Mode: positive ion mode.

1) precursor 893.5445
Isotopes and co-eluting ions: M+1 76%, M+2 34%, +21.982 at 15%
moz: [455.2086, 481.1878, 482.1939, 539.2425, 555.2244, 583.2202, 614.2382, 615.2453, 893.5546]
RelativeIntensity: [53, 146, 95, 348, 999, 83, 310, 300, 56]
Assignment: No annotation. Elutes at 384 s. Collision energy 30.

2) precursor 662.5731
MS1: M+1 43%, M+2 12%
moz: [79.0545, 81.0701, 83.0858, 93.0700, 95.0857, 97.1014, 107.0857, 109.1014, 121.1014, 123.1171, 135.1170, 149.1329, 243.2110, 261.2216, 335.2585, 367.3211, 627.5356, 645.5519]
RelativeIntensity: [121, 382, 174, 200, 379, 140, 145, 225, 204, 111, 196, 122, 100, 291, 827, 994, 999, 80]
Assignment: [M+NH4]+ of DG 18:3_20:1, C41H72O5 (rule-based lipid annotation). Elutes at 394 s. Collision energy 30.
Peak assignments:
- 627.5356 C41H71O4+ (loss of H2O + NH3)
- 367.3211 C23H43O3+
- 335.2585 C21H35O3+
- 261.2216 C18H29O+
- 243.2110 C18H27+
- 149.1329 C11H17+
- 135.1170 C10H15+
- 123.1171 C9H15+
- 109.1014 C8H13+
- 107.0857 C8H11+
- 97.1014 C7H13+
- 95.0857 C7H11+
- 93.0700 C7H9+
- 83.0858 C6H11+
- 81.0701 C6H9+
- 79.0545 C6H7+

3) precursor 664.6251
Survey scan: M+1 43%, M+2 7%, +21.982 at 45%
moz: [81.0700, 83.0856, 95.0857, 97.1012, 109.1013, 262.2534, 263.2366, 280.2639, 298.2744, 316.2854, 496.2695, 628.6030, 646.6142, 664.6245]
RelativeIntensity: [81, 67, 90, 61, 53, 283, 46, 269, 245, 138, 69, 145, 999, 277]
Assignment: C42H82NO4+; most likely C42H81NO4 as [M+H]+. No structure assigned. Class: Sphingolipids. Confidence 0.98. Elutes at 413 s. Collision energy 30.
Peak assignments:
- 664.6245 C42H82NO4+ precursor
- 646.6142 C42H80NO3+ (loss of H2O)
- 628.6030 C42H78NO2+ (loss of 2 H2O)
- 316.2854 C18H38NO3+
- 298.2744 C18H36NO2+
- 280.2639 C18H34NO+
- 263.2366 C18H31O+
- 262.2534 C18H32N+
- 109.1013 C8H13+
- 97.1012 C7H13+
- 95.0857 C7H11+
- 83.0856 C6H11+
- 81.0700 C6H9+

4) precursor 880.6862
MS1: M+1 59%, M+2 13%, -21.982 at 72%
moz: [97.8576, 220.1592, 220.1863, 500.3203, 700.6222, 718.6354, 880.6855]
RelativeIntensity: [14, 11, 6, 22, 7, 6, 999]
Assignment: C49H95NNaO10+; most likely C49H95NO10 as [M+Na]+. No structure assigned. Confidence 0.93. Elutes at 424 s. Collision energy 30.
Peak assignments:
- 880.6855 C49H95NNaO10+ precursor
- 700.6222 C43H83NNaO4+
- 500.3203 C24H47NNaO8+

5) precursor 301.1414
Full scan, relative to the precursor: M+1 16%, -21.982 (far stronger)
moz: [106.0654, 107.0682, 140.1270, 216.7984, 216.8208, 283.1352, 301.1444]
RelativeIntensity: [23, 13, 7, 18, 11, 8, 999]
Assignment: Unassigned. Elutes at 460 s. Collision energy 30.

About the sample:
Source: Arabidopsis thaliana
Acquired on: Thermo Q Exactive HF hybrid Orbitrap
Material: plant tissue
Method: lipidomics, CSH C18, positive mode
Dataset: Arabidopsis Nit1 knockout metabolomics
Repository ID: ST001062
